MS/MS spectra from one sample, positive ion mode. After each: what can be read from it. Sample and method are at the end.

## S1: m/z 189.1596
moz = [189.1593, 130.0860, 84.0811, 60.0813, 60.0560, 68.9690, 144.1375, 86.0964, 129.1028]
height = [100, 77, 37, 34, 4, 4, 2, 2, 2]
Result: Composition C9H21N2O2+; not identified further. Likely class: Carboxylic acids and derivatives. It comes off at 0.9 min.
Peaks:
  60.0813 C3H10N+
  84.0811 C5H10N+
  130.0860 C6H12NO2+
  189.1593 C9H21N2O2+ (precursor)

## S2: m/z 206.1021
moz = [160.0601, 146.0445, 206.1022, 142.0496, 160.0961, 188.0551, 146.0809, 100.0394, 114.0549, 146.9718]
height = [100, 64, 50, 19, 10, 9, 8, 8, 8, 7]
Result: C8H16NO5+; most likely C8H15NO5 as [M+H]+. No structure assigned. Likely class: Carboxylic acids and derivatives. It comes off at 0.9 min.
Peaks:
  100.0394 C4H6NO2+
  114.0549 C5H8NO2+
  142.0496 C6H8NO3+
  146.0445 C5H8NO4+
  146.0809 C6H12NO3+
  160.0601 C6H10NO4+
  160.0961 C7H14NO3+
  206.1022 C8H16NO5+ (precursor)
Possible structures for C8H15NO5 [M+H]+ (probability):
  2-(3-hydroxypropylamino)pentanedioic acid, O=C(O)CCC(NCCCO)C(=O)O: 7%
  CC(CC(=O)O)NC(C(=O)O)C(C)O (in silico): 3%
  none of these: 90%

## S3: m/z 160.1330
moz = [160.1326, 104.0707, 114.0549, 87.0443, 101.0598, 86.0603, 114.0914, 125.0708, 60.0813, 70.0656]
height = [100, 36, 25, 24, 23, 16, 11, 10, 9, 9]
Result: Composition C8H18NO2+; not identified further. It comes off at 1.0 min.
Peaks:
  60.0813 C3H10N+
  70.0656 C4H8N+
  86.0603 C4H8NO+
  87.0443 C4H7O2+
  101.0598 C5H9O2+
  104.0707 C4H10NO2+
  114.0914 C6H12NO+
  160.1326 C8H18NO2+ (precursor)

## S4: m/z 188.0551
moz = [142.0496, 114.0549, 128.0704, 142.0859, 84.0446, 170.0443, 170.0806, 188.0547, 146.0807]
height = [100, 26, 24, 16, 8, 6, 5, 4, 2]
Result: Composition C7H10NO5+; not identified further. Likely class: Carboxylic acids and derivatives. It comes off at 1.1 min.
Peaks:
  84.0446 C4H6NO+
  114.0549 C5H8NO2+
  142.0496 C6H8NO3+
  170.0443 C7H8NO4+
  188.0547 C7H10NO5+ (precursor)
Possible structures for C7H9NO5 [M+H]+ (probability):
  Macpca, O=C(O)CC(=O)NC1(C(=O)O)CC1: 22%
  none of these: 78%

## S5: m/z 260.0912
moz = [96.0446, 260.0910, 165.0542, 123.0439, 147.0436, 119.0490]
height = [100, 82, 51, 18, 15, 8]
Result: C14H14NO4+; most likely C14H14NO4 as [M]+. No structure assigned. It comes off at 1.4 min.
Peaks:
  96.0446 C5H6NO+
  119.0490 C8H7O+
  123.0439 C7H7O2+
  147.0436 C9H7O2+
  165.0542 C9H9O3+
  260.0910 C14H14NO4+ (precursor)
Possible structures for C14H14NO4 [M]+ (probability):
  O=C(O)C(Cc1ccc(O)cc1)[n+]1cccc(O)c1 (in silico): 21%
  none of these: 79%

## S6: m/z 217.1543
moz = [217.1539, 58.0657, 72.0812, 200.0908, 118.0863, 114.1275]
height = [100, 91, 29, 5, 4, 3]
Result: C10H21N2O3+; most likely C10H20N2O3 as [M+H]+. No structure assigned. Likely class: Carboxylic acids and derivatives. It comes off at 1.5 min.
Peaks:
  58.0657 C3H8N+
  72.0812 C4H10N+
  118.0863 C5H12NO2+
  217.1539 C10H21N2O3+ (precursor)

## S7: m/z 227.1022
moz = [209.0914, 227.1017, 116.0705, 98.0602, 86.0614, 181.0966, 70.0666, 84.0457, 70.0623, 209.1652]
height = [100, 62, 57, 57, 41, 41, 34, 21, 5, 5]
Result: Composition C10H15N2O4+; not identified further. Likely class: Carboxylic acids and derivatives. It comes off at 1.5 min.
Peaks:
  98.0602 C5H8NO+
  116.0705 C5H10NO2+
  181.0966 C9H13N2O2+
  209.0914 C10H13N2O3+
  227.1017 C10H15N2O4+ (precursor)

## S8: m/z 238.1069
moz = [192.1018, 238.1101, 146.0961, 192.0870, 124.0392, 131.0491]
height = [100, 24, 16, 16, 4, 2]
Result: C12H16NO4+; most likely C12H15NO4 as [M+H]+. No structure assigned. Likely class: Carboxylic acids and derivatives. It comes off at 1.6 min.
Peaks:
  124.0392 C6H6NO2+
  146.0961 C10H12N+
  192.1018 C11H14NO2+
Possible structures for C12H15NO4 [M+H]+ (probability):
  1-carboxyethylphenylalanine, CC(NC(Cc1ccccc1)C(=O)O)C(=O)O: 30%
  none of these: 70%

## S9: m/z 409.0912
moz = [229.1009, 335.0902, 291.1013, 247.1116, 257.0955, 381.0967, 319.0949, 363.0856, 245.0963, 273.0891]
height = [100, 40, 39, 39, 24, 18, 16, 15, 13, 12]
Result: Composition C22H17O8+; not identified further. It comes off at 1.6 min.
Peaks:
  229.1009 C18H13+
  245.0963 C18H13O+
  247.1116 C18H15O+
  257.0955 C19H13O+
  291.1013 C19H15O3+
  335.0902 C20H15O5+
  363.0856 C21H15O6+
  381.0967 C21H17O7+

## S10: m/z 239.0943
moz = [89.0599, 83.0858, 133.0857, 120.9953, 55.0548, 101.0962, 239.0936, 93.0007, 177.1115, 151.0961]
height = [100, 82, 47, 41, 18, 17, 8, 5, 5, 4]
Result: C9H19O5S+; most likely C9H18O5S as [M+H]+. No structure assigned. It comes off at 2.0 min.
Peaks:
  55.0548 C4H7+
  83.0858 C6H11+
  89.0599 C4H9O2+
  93.0007 C2H5O2S+
  101.0962 C6H13O+
  120.9953 C3H5O3S+
  133.0857 C6H13O3+
  177.1115 C8H17O4+
  239.0936 C9H19O5S+ (precursor)

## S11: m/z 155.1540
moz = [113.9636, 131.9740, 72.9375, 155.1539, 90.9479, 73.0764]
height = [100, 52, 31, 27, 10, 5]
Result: Unassigned. It comes off at 3.1 min.

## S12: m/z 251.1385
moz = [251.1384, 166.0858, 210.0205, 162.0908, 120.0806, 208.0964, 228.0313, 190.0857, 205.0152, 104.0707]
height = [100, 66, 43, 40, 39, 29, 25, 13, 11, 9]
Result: C13H19N2O3+; most likely C13H18N2O3 as [M+H]+. No structure assigned. Likely class: Carboxylic acids and derivatives. It comes off at 3.2 min.
Peaks:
  104.0707 C4H10NO2+
  120.0806 C8H10N+
  162.0908 C10H12NO+
  166.0858 C9H12NO2+
  190.0857 C11H12NO2+
  208.0964 C11H14NO3+
  251.1384 C13H19N2O3+ (precursor)
Possible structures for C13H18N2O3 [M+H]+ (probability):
  2-[3-(methylamino)propanoylamino]-3-phenylpropanoic acid, CNCCC(=O)NC(Cc1ccccc1)C(=O)O (in silico): 11%
  none of these: 89%

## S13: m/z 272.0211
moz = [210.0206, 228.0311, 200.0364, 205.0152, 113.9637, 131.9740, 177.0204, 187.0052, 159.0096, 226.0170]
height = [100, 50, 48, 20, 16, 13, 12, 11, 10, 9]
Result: Unassigned. It comes off at 3.3 min.

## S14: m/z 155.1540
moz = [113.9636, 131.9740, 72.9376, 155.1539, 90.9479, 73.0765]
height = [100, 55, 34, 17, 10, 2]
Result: No annotation. It comes off at 3.3 min.

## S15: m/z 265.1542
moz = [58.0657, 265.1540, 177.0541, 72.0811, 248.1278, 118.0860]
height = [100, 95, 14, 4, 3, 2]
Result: Composition C14H21N2O3+; not identified further. It comes off at 3.4 min.
Peaks:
  58.0657 C3H8N+
  177.0541 C10H9O3+
  265.1540 C14H21N2O3+ (precursor)

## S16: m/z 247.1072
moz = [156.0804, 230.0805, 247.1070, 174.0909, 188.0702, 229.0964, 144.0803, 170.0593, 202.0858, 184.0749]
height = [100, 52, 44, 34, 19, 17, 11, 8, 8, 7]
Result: C13H15N2O3+; most likely C13H14N2O3 as [M+H]+. No structure assigned. It comes off at 3.7 min.
Peaks:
  144.0803 C10H10N+
  156.0804 C11H10N+
  170.0593 C11H8NO+
  174.0909 C11H12NO+
  184.0749 C12H10NO+
  188.0702 C11H10NO2+
  202.0858 C12H12NO2+
  229.0964 C13H13N2O2+
  230.0805 C13H12NO3+
  247.1070 C13H15N2O3+ (precursor)
Possible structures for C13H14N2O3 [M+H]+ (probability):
  O=C(O)C1Cc2c([nH]c3ccccc23)C(CO)N1: 43%
  2-amino-5-(1H-indol-3-yl)-4-oxopentanoic acid, NC(CC(=O)Cc1c[nH]c2ccccc12)C(=O)O: 4%
  none of these: 53%

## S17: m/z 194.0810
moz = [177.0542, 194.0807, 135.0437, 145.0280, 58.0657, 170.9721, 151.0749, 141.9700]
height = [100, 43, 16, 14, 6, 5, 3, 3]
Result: Composition C10H12NO3+; not identified further. Likely class: Cinnamic acids and derivatives. It comes off at 3.8 min.
Peaks:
  58.0657 C3H8N+
  135.0437 C8H7O2+
  145.0280 C9H5O2+
  177.0542 C10H9O3+
  194.0807 C10H12NO3+ (precursor)

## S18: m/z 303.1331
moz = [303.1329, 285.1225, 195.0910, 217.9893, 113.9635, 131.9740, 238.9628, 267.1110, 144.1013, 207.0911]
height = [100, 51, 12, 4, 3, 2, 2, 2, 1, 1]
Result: Composition C16H19N2O4+; not identified further. It comes off at 4.0 min.
Peaks:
  195.0910 C13H11N2+
  285.1225 C16H17N2O3+
  303.1329 C16H19N2O4+ (precursor)
Possible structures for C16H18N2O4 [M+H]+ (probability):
  Aspergillspin B, OCC(O)C(O)CC(O)c1nccc2c1[nH]c1ccccc12: 39%
  none of these: 61%

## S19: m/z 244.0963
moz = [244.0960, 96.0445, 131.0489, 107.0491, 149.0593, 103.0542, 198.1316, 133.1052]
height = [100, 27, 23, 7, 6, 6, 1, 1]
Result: Composition C14H14NO3+; not identified further. Likely class: Phenylpropanoic acids. It comes off at 4.7 min.
Peaks:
  96.0445 C5H6NO+
  103.0542 C8H7+
  107.0491 C7H7O+
  131.0489 C9H7O+
  149.0593 C9H9O2+
  244.0960 C14H14NO3+ (precursor)
Possible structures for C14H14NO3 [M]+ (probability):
  2-(3-hydroxypyridin-1-ium-1-yl)-3-phenylpropanoate, O=C(O)C(Cc1ccccc1)[n+]1cccc(O)c1: 30%
  none of these: 70%

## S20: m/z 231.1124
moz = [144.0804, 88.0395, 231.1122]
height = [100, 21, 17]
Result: C13H15N2O2+; most likely C13H14N2O2 as [M+H]+. No structure assigned. It comes off at 5.0 min.
Peaks:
  88.0395 C3H6NO2+
  144.0804 C10H10N+
  231.1122 C13H15N2O2+ (precursor)

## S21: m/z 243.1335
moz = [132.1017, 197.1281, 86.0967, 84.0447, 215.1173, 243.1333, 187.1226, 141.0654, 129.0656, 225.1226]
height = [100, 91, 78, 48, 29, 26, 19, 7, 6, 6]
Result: C11H19N2O4+; most likely C11H18N2O4 as [M+H]+. No structure assigned. Likely class: Carboxylic acids and derivatives. It comes off at 5.4 min.
Peaks:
  84.0447 C4H6NO+
  86.0967 C5H12N+
  129.0656 C5H9N2O2+
  132.1017 C6H14NO2+
  141.0654 C6H9N2O2+
  197.1281 C10H17N2O2+
  225.1226 C11H17N2O3+
  243.1333 C11H19N2O4+ (precursor)
Possible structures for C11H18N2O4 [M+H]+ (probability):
  3-(5-butan-2-yl-3,6-dioxopiperazin-2-yl)propanoic acid, CCC(C)C1NC(=O)C(CCC(=O)O)NC1=O: 5%
  PyroglutamylIsoleucine, CCC(C)C(NC(=O)C1CCC(=O)N1)C(=O)O: 5%
  Pyroglutamylleucine, CC(C)CC(NC(=O)C1CCC(=O)N1)C(=O)O: 5%
  none of these: 85%

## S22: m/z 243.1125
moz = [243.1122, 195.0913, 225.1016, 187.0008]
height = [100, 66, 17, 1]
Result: C14H15N2O2+; most likely C14H14N2O2 as [M+H]+. No structure assigned. It comes off at 5.6 min.
Peaks:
  195.0913 C13H11N2+
  225.1016 C14H13N2O+
  243.1122 C14H15N2O2+ (precursor)
Possible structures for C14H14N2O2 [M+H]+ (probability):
  Fusarindole C, OCCC(O)c1nccc2c1[nH]c1ccccc12: 8%
  CC(CO)c1ncc(O)c2c1[nH]c1ccccc12 (in silico): 3%
  none of these: 89%

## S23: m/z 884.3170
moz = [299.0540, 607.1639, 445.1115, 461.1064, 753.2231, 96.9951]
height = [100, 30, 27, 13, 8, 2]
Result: No annotation. It comes off at 6.0 min.

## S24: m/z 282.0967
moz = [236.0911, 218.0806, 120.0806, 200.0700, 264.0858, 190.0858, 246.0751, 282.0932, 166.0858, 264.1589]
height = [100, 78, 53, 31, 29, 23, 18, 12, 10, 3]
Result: C13H16NO6+; most likely C13H15NO6 as [M+H]+. No structure assigned. Likely class: Carboxylic acids and derivatives. It comes off at 6.4 min.
Peaks:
  120.0806 C8H10N+
  166.0858 C9H12NO2+
  190.0858 C11H12NO2+
  200.0700 C12H10NO2+
  218.0806 C12H12NO3+
  236.0911 C12H14NO4+
  246.0751 C13H12NO4+
  264.0858 C13H14NO5+
Possible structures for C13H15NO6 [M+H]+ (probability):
  O=C(O)CC(O)C(=O)NC(Cc1ccccc1)C(=O)O (in silico): 15%
  O=C(CC(O)C(=O)O)NC(Cc1ccccc1)C(=O)O (in silico): 7%
  none of these: 78%

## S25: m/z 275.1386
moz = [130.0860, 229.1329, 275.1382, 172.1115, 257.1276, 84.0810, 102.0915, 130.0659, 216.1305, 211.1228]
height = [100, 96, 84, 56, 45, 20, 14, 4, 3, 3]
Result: C15H19N2O3+; most likely C15H18N2O3 as [M+H]+. No structure assigned. It comes off at 6.4 min.
Peaks:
  84.0810 C5H10N+
  102.0915 C5H12NO+
  130.0860 C6H12NO2+
  172.1115 C12H14N+
  229.1329 C14H17N2O+
  257.1276 C15H17N2O2+
  275.1382 C15H19N2O3+ (precursor)
Possible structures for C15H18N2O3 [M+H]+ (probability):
  CC(C)C(NCC(=O)c1c[nH]c2ccccc12)C(=O)O (in silico): 12%
  none of these: 88%

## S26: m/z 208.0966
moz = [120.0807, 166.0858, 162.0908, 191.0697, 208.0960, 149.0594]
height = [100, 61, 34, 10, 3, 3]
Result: C11H13NO3, seen as [M+H]+; assigned to N-acetylphenylalanine, CC(=O)NC(Cc1ccccc1)C(=O)O. Likely class: Carboxylic acids and derivatives. It comes off at 6.7 min.
Peaks:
  120.0807 C8H10N+ phenylalanine immonium
  162.0908 C10H12NO+
  166.0858 C9H12NO2+
  191.0697 C11H11O3+
  208.0960 C11H14NO3+ (precursor)
Possible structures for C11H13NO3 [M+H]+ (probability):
  N-acetylphenylalanine, CC(=O)NC(Cc1ccccc1)C(=O)O: 91%
  none of these: 9%

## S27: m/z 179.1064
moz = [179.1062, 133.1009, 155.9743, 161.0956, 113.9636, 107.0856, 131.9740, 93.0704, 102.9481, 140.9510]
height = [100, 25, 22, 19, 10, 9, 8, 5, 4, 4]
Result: Composition C11H15O2+; not identified further. It comes off at 6.8 min.
Peaks:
  93.0704 C7H9+
  107.0856 C8H11+
  133.1009 C10H13+
  161.0956 C11H13O+
  179.1062 C11H15O2+ (precursor)
Possible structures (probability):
  Loliolide, CC1(C)CC(O)CC2(C)OC(=O)C=C12 as [M+H-H2O]+: 11%
  4a,7-dimethyl-6,8a-dihydro-5H-chromen-2-one, CC1=CC2OC(=O)C=CC2(C)CC1 as [M+H]+: 4%
  none of these: 85%

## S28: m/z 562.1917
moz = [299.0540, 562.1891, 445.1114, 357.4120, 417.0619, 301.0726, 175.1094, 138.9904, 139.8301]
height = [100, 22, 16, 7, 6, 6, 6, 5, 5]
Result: No confident match or formula. It comes off at 7.1 min.

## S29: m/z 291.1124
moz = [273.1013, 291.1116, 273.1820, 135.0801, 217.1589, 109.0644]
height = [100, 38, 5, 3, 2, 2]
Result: C18H15N2O2+; most likely C18H14N2O2 as [M+H]+. No structure assigned. It comes off at 7.1 min.
Peaks:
  273.1013 C18H13N2O+
  291.1116 C18H15N2O2+ (precursor)

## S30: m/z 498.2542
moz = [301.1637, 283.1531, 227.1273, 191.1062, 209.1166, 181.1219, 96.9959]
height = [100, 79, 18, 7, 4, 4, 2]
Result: C21H40NO12+; most likely C21H36O12 as [M+NH4]+. No structure assigned. It comes off at 7.2 min.
Peaks:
  191.1062 C12H15O2+
  209.1166 C12H17O3+
  227.1273 C12H19O4+
  301.1637 C15H25O6+

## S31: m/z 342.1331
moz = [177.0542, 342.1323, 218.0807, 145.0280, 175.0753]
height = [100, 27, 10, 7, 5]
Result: Composition C19H20NO5+; not identified further. It comes off at 7.2 min.
Peaks:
  145.0280 C9H5O2+
  175.0753 C11H11O2+
  177.0542 C10H9O3+
  218.0807 C12H12NO3+
  342.1323 C19H20NO5+ (precursor)

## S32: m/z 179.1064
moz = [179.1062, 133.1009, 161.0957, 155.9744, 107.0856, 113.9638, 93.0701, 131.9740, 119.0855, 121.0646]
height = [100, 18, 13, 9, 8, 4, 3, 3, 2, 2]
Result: Composition C11H15O2+; not identified further. It comes off at 7.3 min.
Peaks:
  93.0701 C7H9+
  107.0856 C8H11+
  119.0855 C9H11+
  121.0646 C8H9O+
  133.1009 C10H13+
  161.0957 C11H13O+
  179.1062 C11H15O2+ (precursor)

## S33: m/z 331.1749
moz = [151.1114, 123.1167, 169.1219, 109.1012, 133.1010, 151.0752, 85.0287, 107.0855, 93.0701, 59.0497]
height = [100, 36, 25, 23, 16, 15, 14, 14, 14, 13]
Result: Composition C16H27O7+; not identified further. It comes off at 7.5 min.
Peaks:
  59.0497 C3H7O+
  85.0287 C4H5O2+
  93.0701 C7H9+
  107.0855 C8H11+
  109.1012 C8H13+
  123.1167 C9H15+
  133.1010 C10H13+
  151.0752 C9H11O2+
  151.1114 C10H15O+
  169.1219 C10H17O2+

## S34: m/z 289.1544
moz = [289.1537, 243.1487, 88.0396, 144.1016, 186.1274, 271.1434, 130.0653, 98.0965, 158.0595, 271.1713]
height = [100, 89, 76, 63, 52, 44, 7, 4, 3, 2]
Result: C16H21N2O3+; most likely C16H20N2O3 as [M+H]+. No structure assigned. It comes off at 7.6 min.
Peaks:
  88.0396 C3H6NO2+
  98.0965 C6H12N+
  130.0653 C9H8N+
  144.1016 C7H14NO2+
  186.1274 C13H16N+
  243.1487 C15H19N2O+
  271.1434 C16H19N2O2+
  289.1537 C16H21N2O3+ (precursor)
Possible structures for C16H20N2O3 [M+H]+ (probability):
  CC(C)CC(NCC(=O)c1c[nH]c2ccccc12)C(=O)O (in silico): 17%
  none of these: 83%

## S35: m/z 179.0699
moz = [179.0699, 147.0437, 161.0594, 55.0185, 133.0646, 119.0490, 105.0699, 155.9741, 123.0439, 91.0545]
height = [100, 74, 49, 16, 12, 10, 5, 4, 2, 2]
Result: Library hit: Coniferyl aldehyde; C10H10O3; [M+H]+; COc1cc(C=CC=O)ccc1O. (Phenols). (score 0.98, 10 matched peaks). It comes off at 7.6 min.
Peaks:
  55.0185 C3H3O+
  91.0545 C7H7+ benzyl/tropylium
  105.0699 C8H9+
  119.0490 C8H7O+
  123.0439 C7H7O2+ (*c1ccc(O)c(OC)c1)
  133.0646 C9H9O+
  147.0437 C9H7O2+ coumaroyl acylium
  161.0594 C10H9O2+
  179.0699 C10H11O3+ (precursor)

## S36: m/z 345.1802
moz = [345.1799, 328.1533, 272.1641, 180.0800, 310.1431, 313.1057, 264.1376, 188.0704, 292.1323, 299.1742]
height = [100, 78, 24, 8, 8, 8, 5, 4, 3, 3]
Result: C19H25N2O4+; most likely C19H24N2O4 as [M+H]+. No structure assigned. It comes off at 7.6 min.
Peaks:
  180.0800 C13H10N+
  188.0704 C11H10NO2+
  264.1376 C18H18NO+
  272.1641 C17H22NO2+
  292.1323 C19H18NO2+
  310.1431 C19H20NO3+
  328.1533 C19H22NO4+
  345.1799 C19H25N2O4+ (precursor)
Possible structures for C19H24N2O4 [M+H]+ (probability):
  O=C(O)CCCCCCC1NC(C(=O)O)Cc2c1[nH]c1ccccc21 (in silico): 14%
  none of these: 86%

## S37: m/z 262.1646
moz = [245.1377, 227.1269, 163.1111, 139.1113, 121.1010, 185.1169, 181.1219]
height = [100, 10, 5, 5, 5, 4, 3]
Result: C12H24NO5+; most likely C12H20O5 as [M+NH4]+. No structure assigned. It comes off at 7.9 min.
Peaks:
  121.1010 C9H13+
  139.1113 C9H15O+
  163.1111 C11H15O+
  227.1269 C12H19O4+
  245.1377 C12H21O5+

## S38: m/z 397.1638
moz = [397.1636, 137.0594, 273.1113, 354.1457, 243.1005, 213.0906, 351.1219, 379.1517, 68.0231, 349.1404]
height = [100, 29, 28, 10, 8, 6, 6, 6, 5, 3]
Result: Composition C23H25O6+; not identified further. It comes off at 8.1 min.
Peaks:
  137.0594 C8H9O2+
  213.0906 C14H13O2+
  243.1005 C15H15O3+
  273.1113 C16H17O4+
  351.1219 C21H19O5+
  354.1457 C21H22O5+•
  397.1636 C23H25O6+ (precursor)

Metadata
Organism or sample type: Solanum asperum
Mass spectrometer: Q Exactive Plus
Preparation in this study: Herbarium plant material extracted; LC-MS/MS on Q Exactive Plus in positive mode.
Run details: method: positive mode, Q Exactive Plus; material: herbarium plant specimen
Study: RFA Herbarium Solanum samples 2018
MassIVE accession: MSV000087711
